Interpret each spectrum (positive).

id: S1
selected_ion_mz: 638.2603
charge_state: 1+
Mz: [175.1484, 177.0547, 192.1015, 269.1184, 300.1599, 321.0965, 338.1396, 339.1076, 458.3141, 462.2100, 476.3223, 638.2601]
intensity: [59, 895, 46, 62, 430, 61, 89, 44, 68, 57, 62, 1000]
Likely formula C34H39NO11 ([M+H]+, ion C34H40NO11+). RT 4.4 min.
Annotated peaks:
- 638.2601: precursor
- 339.1076: C16H19O8+
- 338.1396: C20H20NO4+
- 321.0965: C16H17O7+
- 300.1599: C18H22NO3+
- 269.1184: C17H17O3+
- 192.1015: C11H14NO2+
- 177.0547: C10H9O3+
- 175.1484: C13H19+

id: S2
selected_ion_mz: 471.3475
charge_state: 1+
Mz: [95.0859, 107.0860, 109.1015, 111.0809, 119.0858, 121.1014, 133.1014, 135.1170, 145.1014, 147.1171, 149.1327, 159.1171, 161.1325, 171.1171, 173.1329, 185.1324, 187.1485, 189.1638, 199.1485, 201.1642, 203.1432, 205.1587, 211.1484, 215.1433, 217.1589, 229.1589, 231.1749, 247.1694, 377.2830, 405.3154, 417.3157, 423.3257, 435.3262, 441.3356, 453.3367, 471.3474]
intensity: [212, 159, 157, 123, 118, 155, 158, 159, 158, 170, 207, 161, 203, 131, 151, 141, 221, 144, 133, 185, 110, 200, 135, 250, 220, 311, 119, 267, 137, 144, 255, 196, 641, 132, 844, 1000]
Composition C30H47O4+; not identified further. Class: Prenol lipids. RT 4.4 min.
Annotated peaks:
- 471.3474: precursor
- 453.3367: C30H45O3+ (H2O lost)
- 441.3356: C29H45O3+ (CH2O lost)
- 435.3262: C30H43O2+ (2 H2O lost)
- 423.3257: C29H43O2+ (CH4O2 lost)
- 417.3157: C30H41O+ (3 H2O lost)
- 405.3154: C29H41O+ (CH6O3 lost)
- 377.2830: C27H37O+ (C3H10O3 lost)
- 247.1694: C16H23O2+
- 231.1749: C16H23O+
- 229.1589: C16H21O+
- 217.1589: C15H21O+
- 215.1433: C15H19O+
- 211.1484: C16H19+
- 203.1432: C14H19O+
- 199.1485: C15H19+
- 185.1324: C14H17+
- 171.1171: C13H15+
- 145.1014: C11H13+
- 135.1170: C10H15+
- 119.0858: C9H11+
- 111.0809: C7H11O+
- 109.1015: C8H13+
- 107.0860: C8H11+
- 95.0859: C7H11+

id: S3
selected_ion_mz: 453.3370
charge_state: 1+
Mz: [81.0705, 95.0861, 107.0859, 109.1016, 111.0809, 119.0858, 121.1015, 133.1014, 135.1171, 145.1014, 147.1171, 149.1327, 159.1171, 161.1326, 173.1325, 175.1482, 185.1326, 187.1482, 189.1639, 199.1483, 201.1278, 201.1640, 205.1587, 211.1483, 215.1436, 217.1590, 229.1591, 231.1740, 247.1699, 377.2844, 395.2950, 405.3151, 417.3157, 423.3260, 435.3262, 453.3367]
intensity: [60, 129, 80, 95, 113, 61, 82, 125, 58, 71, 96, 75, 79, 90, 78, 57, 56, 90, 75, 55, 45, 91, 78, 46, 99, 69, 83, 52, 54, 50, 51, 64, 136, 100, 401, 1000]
Composition C30H45O3+; not identified further. Class: Prenol lipids. RT 4.4 min.
Annotated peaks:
- 453.3367: precursor
- 435.3262: C30H43O2+ (H2O lost)
- 423.3260: C29H43O2+ (CH2O lost)
- 417.3157: C30H41O+ (2 H2O lost)
- 405.3151: C29H41O+ (CH4O2 lost)
- 395.2950: C27H39O2+ (C3H6O lost)
- 377.2844: C27H37O+ (C3H8O2 lost)
- 247.1699: C16H23O2+
- 231.1740: C16H23O+
- 229.1591: C16H21O+
- 217.1590: C15H21O+
- 215.1436: C15H19O+
- 211.1483: C16H19+
- 201.1278: C14H17O+
- 199.1483: C15H19+
- 185.1326: C14H17+
- 175.1482: C13H19+
- 145.1014: C11H13+
- 135.1171: C10H15+
- 119.0858: C9H11+
- 111.0809: C7H11O+
- 109.1016: C8H13+
- 107.0859: C8H11+
- 95.0861: C7H11+
- 81.0705: C6H9+

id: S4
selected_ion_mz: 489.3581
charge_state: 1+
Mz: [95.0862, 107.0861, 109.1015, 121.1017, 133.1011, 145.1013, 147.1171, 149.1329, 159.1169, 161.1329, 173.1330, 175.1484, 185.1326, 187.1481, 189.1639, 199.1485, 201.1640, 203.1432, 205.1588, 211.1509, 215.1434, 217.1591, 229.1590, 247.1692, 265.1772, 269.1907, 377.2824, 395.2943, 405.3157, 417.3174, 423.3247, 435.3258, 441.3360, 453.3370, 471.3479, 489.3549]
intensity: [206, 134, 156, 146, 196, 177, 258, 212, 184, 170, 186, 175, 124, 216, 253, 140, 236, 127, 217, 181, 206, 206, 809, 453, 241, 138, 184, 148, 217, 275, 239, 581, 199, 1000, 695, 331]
Composition C30H49O5+; not identified further. RT 4.4 min.
Annotated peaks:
- 489.3549: precursor
- 471.3479: C30H47O4+ (H2O lost)
- 453.3370: C30H45O3+ (2 H2O lost)
- 441.3360: C29H45O3+ (CH4O2 lost)
- 435.3258: C30H43O2+ (3 H2O lost)
- 423.3247: C29H43O2+ (CH6O3 lost)
- 417.3174: C30H41O+ (H8O4 lost)
- 405.3157: C29H41O+ (CH8O4 lost)
- 395.2943: C27H39O2+ (C3H10O3 lost)
- 377.2824: C27H37O+ (C3H12O4 lost)
- 269.1907: C19H25O+
- 247.1692: C16H23O2+
- 229.1590: C16H21O+
- 217.1591: C15H21O+
- 215.1434: C15H19O+
- 203.1432: C14H19O+
- 199.1485: C15H19+
- 185.1326: C14H17+
- 175.1484: C13H19+
- 145.1013: C11H13+
- 109.1015: C8H13+
- 107.0861: C8H11+
- 95.0862: C7H11+

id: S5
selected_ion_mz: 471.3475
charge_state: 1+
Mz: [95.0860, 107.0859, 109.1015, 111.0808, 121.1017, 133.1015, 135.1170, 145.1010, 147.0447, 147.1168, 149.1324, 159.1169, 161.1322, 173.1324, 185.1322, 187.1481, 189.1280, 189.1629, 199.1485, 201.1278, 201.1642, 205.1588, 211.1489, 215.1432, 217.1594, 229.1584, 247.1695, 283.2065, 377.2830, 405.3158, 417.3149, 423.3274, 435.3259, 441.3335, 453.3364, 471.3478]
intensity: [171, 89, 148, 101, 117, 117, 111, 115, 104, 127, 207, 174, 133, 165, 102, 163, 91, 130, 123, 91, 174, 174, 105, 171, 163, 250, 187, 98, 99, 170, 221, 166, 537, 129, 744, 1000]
Composition C30H47O4+; not identified further. Class: Prenol lipids. RT 4.4 min.
Annotated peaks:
- 471.3478: precursor
- 453.3364: C30H45O3+ (H2O lost)
- 435.3259: C30H43O2+ (2 H2O lost)
- 423.3274: C29H43O2+ (CH4O2 lost)
- 417.3149: C30H41O+ (3 H2O lost)
- 405.3158: C29H41O+ (CH6O3 lost)
- 377.2830: C27H37O+ (C3H10O3 lost)
- 283.2065: C20H27O+ (C10H20O3 lost)
- 247.1695: C16H23O2+
- 229.1584: C16H21O+
- 217.1594: C15H21O+
- 215.1432: C15H19O+
- 211.1489: C16H19+
- 201.1278: C14H17O+
- 199.1485: C15H19+
- 189.1280: C13H17O+
- 185.1322: C14H17+
- 147.0447: C9H7O2+
- 145.1010: C11H13+
- 135.1170: C10H15+
- 111.0808: C7H11O+
- 109.1015: C8H13+
- 107.0859: C8H11+
- 95.0860: C7H11+

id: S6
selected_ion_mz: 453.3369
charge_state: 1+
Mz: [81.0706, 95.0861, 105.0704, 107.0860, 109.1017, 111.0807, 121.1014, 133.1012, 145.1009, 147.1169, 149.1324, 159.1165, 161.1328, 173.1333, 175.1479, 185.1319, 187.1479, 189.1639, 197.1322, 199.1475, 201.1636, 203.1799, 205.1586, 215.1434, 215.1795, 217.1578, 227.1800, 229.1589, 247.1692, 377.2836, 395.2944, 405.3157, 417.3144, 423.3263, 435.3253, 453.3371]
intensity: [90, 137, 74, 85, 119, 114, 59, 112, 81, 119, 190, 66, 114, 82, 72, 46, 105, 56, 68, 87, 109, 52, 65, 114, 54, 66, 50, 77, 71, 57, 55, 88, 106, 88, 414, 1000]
Composition C30H45O3+; not identified further. RT 4.4 min.
Annotated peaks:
- 453.3371: precursor
- 435.3253: C30H43O2+ (H2O lost)
- 423.3263: C29H43O2+ (CH2O lost)
- 417.3144: C30H41O+ (2 H2O lost)
- 405.3157: C29H41O+ (CH4O2 lost)
- 395.2944: C27H39O2+ (C3H6O lost)
- 377.2836: C27H37O+ (C3H8O2 lost)
- 247.1692: C16H23O2+
- 229.1589: C16H21O+
- 227.1800: C17H23+
- 217.1578: C15H21O+
- 215.1795: C16H23+
- 215.1434: C15H19O+
- 203.1799: C15H23+
- 199.1475: C15H19+
- 197.1322: C15H17+
- 185.1319: C14H17+
- 175.1479: C13H19+
- 145.1009: C11H13+
- 111.0807: C7H11O+
- 109.1017: C8H13+
- 107.0860: C8H11+
- 105.0704: C8H9+
- 95.0861: C7H11+
- 81.0706: C6H9+

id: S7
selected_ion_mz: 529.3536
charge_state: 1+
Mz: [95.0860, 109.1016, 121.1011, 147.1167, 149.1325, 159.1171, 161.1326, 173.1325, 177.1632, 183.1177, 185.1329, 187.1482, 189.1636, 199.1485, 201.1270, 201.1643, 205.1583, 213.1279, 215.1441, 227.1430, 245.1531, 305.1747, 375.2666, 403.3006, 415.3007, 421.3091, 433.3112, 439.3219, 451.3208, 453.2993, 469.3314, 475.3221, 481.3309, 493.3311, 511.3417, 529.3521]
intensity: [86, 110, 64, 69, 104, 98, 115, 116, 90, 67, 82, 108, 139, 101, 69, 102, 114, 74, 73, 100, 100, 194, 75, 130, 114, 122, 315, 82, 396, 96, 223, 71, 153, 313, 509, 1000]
Composition C32H49O6+; not identified further. RT 4.5 min.
Annotated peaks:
- 529.3521: precursor
- 511.3417: C32H47O5+ (H2O lost)
- 493.3311: C32H45O4+ (2 H2O lost)
- 481.3309: C31H45O4+ (CH4O2 lost)
- 475.3221: C32H43O3+ (3 H2O lost)
- 469.3314: C30H45O4+ (C2H4O2 lost)
- 453.2993: C29H41O4+ (C3H8O2 lost)
- 451.3208: C30H43O3+ (C2H6O3 lost)
- 439.3219: C29H43O3+ (C3H6O3 lost)
- 433.3112: C30H41O2+ (C2H8O4 lost)
- 421.3091: C29H41O2+ (C3H8O4 lost)
- 415.3007: C30H39O+ (C2H10O5 lost)
- 403.3006: C29H39O+ (C3H10O5 lost)
- 305.1747: C18H25O4+
- 245.1531: C16H21O2+
- 227.1430: C16H19O+
- 215.1441: C15H19O+
- 213.1279: C15H17O+
- 201.1270: C14H17O+
- 199.1485: C15H19+
- 185.1329: C14H17+
- 183.1177: C14H15+
- 177.1632: C13H21+
- 109.1016: C8H13+
- 95.0860: C7H11+

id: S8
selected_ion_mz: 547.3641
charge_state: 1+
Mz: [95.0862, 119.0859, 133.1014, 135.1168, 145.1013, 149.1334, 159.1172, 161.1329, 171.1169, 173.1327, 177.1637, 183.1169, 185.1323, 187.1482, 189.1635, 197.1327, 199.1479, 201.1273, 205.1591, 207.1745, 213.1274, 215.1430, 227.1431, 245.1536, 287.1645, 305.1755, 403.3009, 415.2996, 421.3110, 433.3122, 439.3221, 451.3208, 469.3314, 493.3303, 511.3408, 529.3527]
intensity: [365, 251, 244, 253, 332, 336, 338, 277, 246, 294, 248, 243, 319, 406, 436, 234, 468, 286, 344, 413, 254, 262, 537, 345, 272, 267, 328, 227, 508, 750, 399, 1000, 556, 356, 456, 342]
Composition C32H51O7+; not identified further. Class: Prenol lipids. RT 4.5 min.
Annotated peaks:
- 529.3527: C32H49O6+ (H2O lost)
- 511.3408: C32H47O5+ (2 H2O lost)
- 493.3303: C32H45O4+ (3 H2O lost)
- 469.3314: C30H45O4+ (C2H6O3 lost)
- 451.3208: C30H43O3+ (C2H8O4 lost)
- 439.3221: C29H43O3+ (C3H8O4 lost)
- 433.3122: C30H41O2+ (C2H10O5 lost)
- 421.3110: C29H41O2+ (C3H10O5 lost)
- 415.2996: C30H39O+ (C2H12O6 lost)
- 403.3009: C29H39O+ (C3H12O6 lost)
- 305.1755: C18H25O4+
- 287.1645: C18H23O3+
- 245.1536: C16H21O2+
- 227.1431: C16H19O+
- 215.1430: C15H19O+
- 213.1274: C15H17O+
- 207.1745: C14H23O+
- 201.1273: C14H17O+
- 199.1479: C15H19+
- 197.1327: C15H17+
- 185.1323: C14H17+
- 183.1169: C14H15+
- 177.1637: C13H21+
- 171.1169: C13H15+
- 145.1013: C11H13+
- 135.1168: C10H15+
- 119.0859: C9H11+
- 95.0862: C7H11+

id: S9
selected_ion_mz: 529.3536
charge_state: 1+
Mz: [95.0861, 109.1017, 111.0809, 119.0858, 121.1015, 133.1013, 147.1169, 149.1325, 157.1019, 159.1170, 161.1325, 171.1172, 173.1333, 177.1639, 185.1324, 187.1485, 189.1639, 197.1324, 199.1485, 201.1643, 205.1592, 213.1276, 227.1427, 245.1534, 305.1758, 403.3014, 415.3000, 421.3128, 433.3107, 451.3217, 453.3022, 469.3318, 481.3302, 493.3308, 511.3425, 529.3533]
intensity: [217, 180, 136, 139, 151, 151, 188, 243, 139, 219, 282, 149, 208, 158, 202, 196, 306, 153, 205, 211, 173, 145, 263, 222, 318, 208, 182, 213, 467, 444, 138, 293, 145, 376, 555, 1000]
Composition C32H49O6+; not identified further. RT 4.5 min.
Annotated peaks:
- 529.3533: precursor
- 511.3425: C32H47O5+ (H2O lost)
- 493.3308: C32H45O4+ (2 H2O lost)
- 481.3302: C31H45O4+ (CH4O2 lost)
- 469.3318: C30H45O4+ (C2H4O2 lost)
- 453.3022: C29H41O4+ (C3H8O2 lost)
- 451.3217: C30H43O3+ (C2H6O3 lost)
- 433.3107: C30H41O2+ (C2H8O4 lost)
- 415.3000: C30H39O+ (C2H10O5 lost)
- 403.3014: C29H39O+ (C3H10O5 lost)
- 305.1758: C18H25O4+
- 245.1534: C16H21O2+
- 227.1427: C16H19O+
- 213.1276: C15H17O+
- 199.1485: C15H19+
- 197.1324: C15H17+
- 185.1324: C14H17+
- 177.1639: C13H21+
- 171.1172: C13H15+
- 157.1019: C12H13+
- 119.0858: C9H11+
- 111.0809: C7H11O+
- 109.1017: C8H13+
- 95.0861: C7H11+

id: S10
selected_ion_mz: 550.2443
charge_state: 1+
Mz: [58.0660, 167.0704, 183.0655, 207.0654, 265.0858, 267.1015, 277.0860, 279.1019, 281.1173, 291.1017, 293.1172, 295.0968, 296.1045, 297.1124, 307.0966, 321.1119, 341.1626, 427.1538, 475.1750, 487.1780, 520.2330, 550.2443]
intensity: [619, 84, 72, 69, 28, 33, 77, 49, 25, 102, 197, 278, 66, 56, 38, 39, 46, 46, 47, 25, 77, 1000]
Composition C31H36NO8+; not identified further. RT 4.5 min.
Annotated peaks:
- 550.2443: precursor
- 520.2330: C30H34NO7+ (CH2O lost)
- 487.1780: C29H27O7+ (C2H9NO lost)
- 475.1750: C28H27O7+ (C3H9NO lost)
- 321.1119: C20H17O4+
- 307.0966: C19H15O4+
- 297.1124: C18H17O4+
- 296.1045: C18H16O4+•
- 295.0968: C18H15O4+
- 293.1172: C19H17O3+
- 291.1017: C19H15O3+
- 281.1173: C18H17O3+
- 279.1019: C18H15O3+
- 277.0860: C18H13O3+
- 267.1015: C17H15O3+
- 265.0858: C17H13O3+
- 207.0654: C11H11O4+
- 183.0655: C9H11O4+
- 167.0704: C9H11O3+
- 58.0660: C3H8N+

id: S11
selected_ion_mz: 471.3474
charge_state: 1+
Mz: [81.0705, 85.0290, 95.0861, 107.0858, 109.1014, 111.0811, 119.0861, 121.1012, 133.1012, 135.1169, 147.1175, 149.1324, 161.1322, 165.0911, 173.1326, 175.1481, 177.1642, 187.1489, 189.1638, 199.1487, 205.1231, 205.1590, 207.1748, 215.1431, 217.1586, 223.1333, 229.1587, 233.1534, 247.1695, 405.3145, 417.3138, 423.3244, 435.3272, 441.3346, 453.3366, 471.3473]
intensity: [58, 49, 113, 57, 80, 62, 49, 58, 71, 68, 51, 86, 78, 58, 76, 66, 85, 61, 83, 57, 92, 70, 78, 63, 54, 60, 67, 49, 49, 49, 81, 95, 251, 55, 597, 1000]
Composition C30H47O4+; not identified further. Class: Prenol lipids. RT 4.6 min.
Annotated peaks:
- 471.3473: precursor
- 453.3366: C30H45O3+ (H2O lost)
- 441.3346: C29H45O3+ (CH2O lost)
- 435.3272: C30H43O2+ (2 H2O lost)
- 423.3244: C29H43O2+ (CH4O2 lost)
- 417.3138: C30H41O+ (3 H2O lost)
- 405.3145: C29H41O+ (CH6O3 lost)
- 247.1695: C16H23O2+
- 233.1534: C15H21O2+
- 229.1587: C16H21O+
- 223.1333: C13H19O3+
- 217.1586: C15H21O+
- 215.1431: C15H19O+
- 207.1748: C14H23O+
- 205.1231: C13H17O2+
- 199.1487: C15H19+
- 177.1642: C13H21+
- 175.1481: C13H19+
- 165.0911: C10H13O2+
- 135.1169: C10H15+
- 119.0861: C9H11+
- 111.0811: C7H11O+
- 109.1014: C8H13+
- 107.0858: C8H11+
- 95.0861: C7H11+
- 85.0290: C4H5O2+
- 81.0705: C6H9+

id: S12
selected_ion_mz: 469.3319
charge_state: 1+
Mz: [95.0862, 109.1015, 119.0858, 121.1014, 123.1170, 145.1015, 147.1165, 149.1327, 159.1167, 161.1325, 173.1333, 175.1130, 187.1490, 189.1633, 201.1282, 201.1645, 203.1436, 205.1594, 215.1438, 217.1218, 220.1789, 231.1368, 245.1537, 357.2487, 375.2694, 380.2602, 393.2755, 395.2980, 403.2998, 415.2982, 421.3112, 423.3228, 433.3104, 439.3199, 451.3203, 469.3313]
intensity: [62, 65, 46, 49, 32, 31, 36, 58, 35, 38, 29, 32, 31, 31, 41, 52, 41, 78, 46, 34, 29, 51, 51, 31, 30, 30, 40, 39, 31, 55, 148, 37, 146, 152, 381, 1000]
Composition C30H45O4+; not identified further. RT 4.6 min.
Annotated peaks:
- 469.3313: precursor
- 451.3203: C30H43O3+ (H2O lost)
- 439.3199: C29H43O3+ (CH2O lost)
- 433.3104: C30H41O2+ (2 H2O lost)
- 421.3112: C29H41O2+ (CH4O2 lost)
- 415.2982: C30H39O+ (3 H2O lost)
- 403.2998: C29H39O+ (CH6O3 lost)
- 375.2694: C27H35O+ (C3H10O3 lost)
- 245.1537: C16H21O2+
- 217.1218: C14H17O2+
- 215.1438: C15H19O+
- 203.1436: C14H19O+
- 201.1282: C14H17O+
- 145.1015: C11H13+
- 123.1170: C9H15+
- 119.0858: C9H11+
- 109.1015: C8H13+
- 95.0862: C7H11+

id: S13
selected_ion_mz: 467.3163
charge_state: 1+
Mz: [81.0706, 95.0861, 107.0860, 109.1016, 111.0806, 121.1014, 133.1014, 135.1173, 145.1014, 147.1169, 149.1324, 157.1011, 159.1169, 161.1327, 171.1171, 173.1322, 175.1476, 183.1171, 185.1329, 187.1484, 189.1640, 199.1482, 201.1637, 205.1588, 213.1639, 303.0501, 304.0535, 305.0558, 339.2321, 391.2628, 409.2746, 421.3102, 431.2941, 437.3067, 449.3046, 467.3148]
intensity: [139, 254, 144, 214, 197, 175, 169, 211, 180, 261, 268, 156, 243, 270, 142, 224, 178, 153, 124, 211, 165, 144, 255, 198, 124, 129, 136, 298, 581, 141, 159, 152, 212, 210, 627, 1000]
Composition C30H43O4+; not identified further. RT 4.6 min.
Annotated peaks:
- 467.3148: precursor
- 449.3046: C30H41O3+ (H2O lost)
- 437.3067: C29H41O3+ (CH2O lost)
- 431.2941: C30H39O2+ (2 H2O lost)
- 421.3102: C29H41O2+ (CH2O2 lost)
- 409.2746: C27H37O3+ (C3H6O lost)
- 391.2628: C27H35O2+ (C3H8O2 lost)
- 339.2321: C23H31O2+ (C7H12O2 lost)
- 213.1639: C16H21+
- 199.1482: C15H19+
- 185.1329: C14H17+
- 183.1171: C14H15+
- 175.1476: C13H19+
- 171.1171: C13H15+
- 157.1011: C12H13+
- 145.1014: C11H13+
- 135.1173: C10H15+
- 111.0806: C7H11O+
- 109.1016: C8H13+
- 107.0860: C8H11+
- 95.0861: C7H11+
- 81.0706: C6H9+

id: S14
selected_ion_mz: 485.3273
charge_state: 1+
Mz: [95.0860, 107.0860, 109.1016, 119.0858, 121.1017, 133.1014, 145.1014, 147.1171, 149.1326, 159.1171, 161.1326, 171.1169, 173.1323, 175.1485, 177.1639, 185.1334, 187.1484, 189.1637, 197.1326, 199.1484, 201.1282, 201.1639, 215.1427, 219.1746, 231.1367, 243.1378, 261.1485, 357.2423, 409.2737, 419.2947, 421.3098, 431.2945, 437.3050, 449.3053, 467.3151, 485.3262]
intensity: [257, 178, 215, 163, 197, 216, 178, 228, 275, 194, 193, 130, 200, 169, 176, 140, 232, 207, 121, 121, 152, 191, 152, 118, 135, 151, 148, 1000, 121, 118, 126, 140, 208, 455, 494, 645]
Composition C30H45O5+; not identified further. RT 4.6 min.
Annotated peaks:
- 485.3262: precursor
- 467.3151: C30H43O4+ (H2O lost)
- 449.3053: C30H41O3+ (2 H2O lost)
- 437.3050: C29H41O3+ (CH4O2 lost)
- 431.2945: C30H39O2+ (3 H2O lost)
- 421.3098: C29H41O2+ (CH2O2 + H2O lost)
- 419.2947: C29H39O2+ (CH6O3 lost)
- 409.2737: C27H37O3+ (C3H8O2 lost)
- 357.2423: C23H33O3+ (C7H12O2 lost)
- 261.1485: C16H21O3+
- 243.1378: C16H19O2+
- 219.1746: C15H23O+
- 215.1427: C15H19O+
- 201.1282: C14H17O+
- 199.1484: C15H19+
- 197.1326: C15H17+
- 185.1334: C14H17+
- 177.1639: C13H21+
- 175.1485: C13H19+
- 171.1169: C13H15+
- 145.1014: C11H13+
- 119.0858: C9H11+
- 109.1016: C8H13+
- 107.0860: C8H11+
- 95.0860: C7H11+

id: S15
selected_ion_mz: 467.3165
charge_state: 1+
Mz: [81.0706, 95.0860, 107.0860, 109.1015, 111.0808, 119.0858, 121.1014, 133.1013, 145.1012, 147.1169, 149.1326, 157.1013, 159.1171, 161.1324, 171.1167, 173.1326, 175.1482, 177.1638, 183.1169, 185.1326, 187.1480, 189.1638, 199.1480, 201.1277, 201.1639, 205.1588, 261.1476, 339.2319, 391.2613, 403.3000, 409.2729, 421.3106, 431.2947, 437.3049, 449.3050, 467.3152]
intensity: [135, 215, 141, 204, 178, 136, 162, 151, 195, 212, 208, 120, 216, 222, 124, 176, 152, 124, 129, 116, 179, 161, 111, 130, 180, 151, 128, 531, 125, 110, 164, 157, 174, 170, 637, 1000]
Composition C30H43O4+; not identified further. RT 4.6 min.
Annotated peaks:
- 467.3152: precursor
- 449.3050: C30H41O3+ (H2O lost)
- 437.3049: C29H41O3+ (CH2O lost)
- 431.2947: C30H39O2+ (2 H2O lost)
- 421.3106: C29H41O2+ (CH2O2 lost)
- 409.2729: C27H37O3+ (C3H6O lost)
- 403.3000: C29H39O+ (CH2O2 + H2O lost)
- 339.2319: C23H31O2+ (C7H12O2 lost)
- 261.1476: C16H21O3+
- 201.1277: C14H17O+
- 199.1480: C15H19+
- 185.1326: C14H17+
- 183.1169: C14H15+
- 177.1638: C13H21+
- 175.1482: C13H19+
- 171.1167: C13H15+
- 157.1013: C12H13+
- 145.1012: C11H13+
- 119.0858: C9H11+
- 111.0808: C7H11O+
- 109.1015: C8H13+
- 107.0860: C8H11+
- 95.0860: C7H11+
- 81.0706: C6H9+

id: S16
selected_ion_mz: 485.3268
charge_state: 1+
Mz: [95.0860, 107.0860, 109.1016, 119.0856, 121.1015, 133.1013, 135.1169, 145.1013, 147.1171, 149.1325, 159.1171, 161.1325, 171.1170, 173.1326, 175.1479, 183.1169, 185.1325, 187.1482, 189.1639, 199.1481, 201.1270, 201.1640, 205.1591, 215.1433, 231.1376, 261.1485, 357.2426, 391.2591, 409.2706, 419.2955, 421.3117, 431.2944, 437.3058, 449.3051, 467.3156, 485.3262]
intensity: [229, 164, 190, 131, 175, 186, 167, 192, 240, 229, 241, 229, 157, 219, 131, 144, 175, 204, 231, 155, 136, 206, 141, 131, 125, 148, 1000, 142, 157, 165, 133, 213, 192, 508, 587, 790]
Composition C30H45O5+; not identified further. RT 4.6 min.
Annotated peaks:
- 485.3262: precursor
- 467.3156: C30H43O4+ (H2O lost)
- 449.3051: C30H41O3+ (2 H2O lost)
- 437.3058: C29H41O3+ (CH4O2 lost)
- 431.2944: C30H39O2+ (3 H2O lost)
- 421.3117: C29H41O2+ (CH2O2 + H2O lost)
- 419.2955: C29H39O2+ (CH6O3 lost)
- 357.2426: C23H33O3+ (C7H12O2 lost)
- 261.1485: C16H21O3+
- 231.1376: C15H19O2+
- 215.1433: C15H19O+
- 201.1270: C14H17O+
- 199.1481: C15H19+
- 185.1325: C14H17+
- 183.1169: C14H15+
- 175.1479: C13H19+
- 171.1170: C13H15+
- 145.1013: C11H13+
- 135.1169: C10H15+
- 119.0856: C9H11+
- 109.1016: C8H13+
- 107.0860: C8H11+
- 95.0860: C7H11+

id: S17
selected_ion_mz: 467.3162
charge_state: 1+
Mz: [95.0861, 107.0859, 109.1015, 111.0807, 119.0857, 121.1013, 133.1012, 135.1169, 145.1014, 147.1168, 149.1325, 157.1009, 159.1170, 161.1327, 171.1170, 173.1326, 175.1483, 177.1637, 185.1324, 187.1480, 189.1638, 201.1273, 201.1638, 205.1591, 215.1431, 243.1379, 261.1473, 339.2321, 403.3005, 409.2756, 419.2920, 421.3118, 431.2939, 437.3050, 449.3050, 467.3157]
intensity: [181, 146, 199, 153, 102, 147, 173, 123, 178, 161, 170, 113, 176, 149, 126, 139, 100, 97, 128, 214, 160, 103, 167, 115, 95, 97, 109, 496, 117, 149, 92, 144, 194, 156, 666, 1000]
Composition C30H43O4+; not identified further. RT 4.6 min.
Annotated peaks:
- 467.3157: precursor
- 449.3050: C30H41O3+ (H2O lost)
- 437.3050: C29H41O3+ (CH2O lost)
- 431.2939: C30H39O2+ (2 H2O lost)
- 421.3118: C29H41O2+ (CH2O2 lost)
- 409.2756: C27H37O3+ (C3H6O lost)
- 403.3005: C29H39O+ (CH2O2 + H2O lost)
- 339.2321: C23H31O2+ (C7H12O2 lost)
- 243.1379: C16H19O2+
- 215.1431: C15H19O+
- 201.1273: C14H17O+
- 185.1324: C14H17+
- 177.1637: C13H21+
- 175.1483: C13H19+
- 171.1170: C13H15+
- 157.1009: C12H13+
- 145.1014: C11H13+
- 135.1169: C10H15+
- 119.0857: C9H11+
- 111.0807: C7H11O+
- 109.1015: C8H13+
- 107.0859: C8H11+
- 95.0861: C7H11+

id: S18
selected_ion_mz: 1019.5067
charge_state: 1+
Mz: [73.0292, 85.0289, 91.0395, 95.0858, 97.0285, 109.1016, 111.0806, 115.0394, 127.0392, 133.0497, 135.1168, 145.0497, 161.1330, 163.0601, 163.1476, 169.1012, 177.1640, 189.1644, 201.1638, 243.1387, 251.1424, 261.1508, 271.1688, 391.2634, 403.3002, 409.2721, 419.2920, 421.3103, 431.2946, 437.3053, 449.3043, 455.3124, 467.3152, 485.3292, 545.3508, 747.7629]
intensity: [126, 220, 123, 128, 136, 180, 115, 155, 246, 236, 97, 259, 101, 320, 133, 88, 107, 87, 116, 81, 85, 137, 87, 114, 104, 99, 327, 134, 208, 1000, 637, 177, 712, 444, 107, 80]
Likely formula C49H78O22 ([M+H]+, ion C49H79O22+). RT 4.6 min.
Annotated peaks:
- 467.3152: C30H43O4+
- 449.3043: C30H41O3+
- 437.3053: C29H41O3+
- 431.2946: C30H39O2+
- 421.3103: C29H41O2+
- 409.2721: C27H37O3+
- 403.3002: C29H39O+
- 391.2634: C27H35O2+
- 271.1688: C18H23O2+
- 251.1424: C18H19O+
- 243.1387: C16H19O2+
- 177.1640: C13H21+
- 169.1012: C13H13+
- 163.1476: C12H19+
- 163.0601: C6H11O5+
- 145.0497: C6H9O4+
- 135.1168: C10H15+
- 133.0497: C5H9O4+
- 127.0392: C6H7O3+
- 115.0394: C5H7O3+
- 111.0806: C7H11O+
- 109.1016: C8H13+
- 97.0285: C5H5O2+
- 95.0858: C7H11+
- 91.0395: C3H7O3+
- 85.0289: C4H5O2+
- 73.0292: C3H5O2+

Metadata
Organism: Jeffersonia diphylla
Acquired on: Orbitrap Fusion
Study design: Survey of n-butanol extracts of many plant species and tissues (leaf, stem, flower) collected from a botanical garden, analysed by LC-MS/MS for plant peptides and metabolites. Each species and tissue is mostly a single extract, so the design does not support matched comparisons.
Material: leaf
Setting: botanical garden, adult live plants
Data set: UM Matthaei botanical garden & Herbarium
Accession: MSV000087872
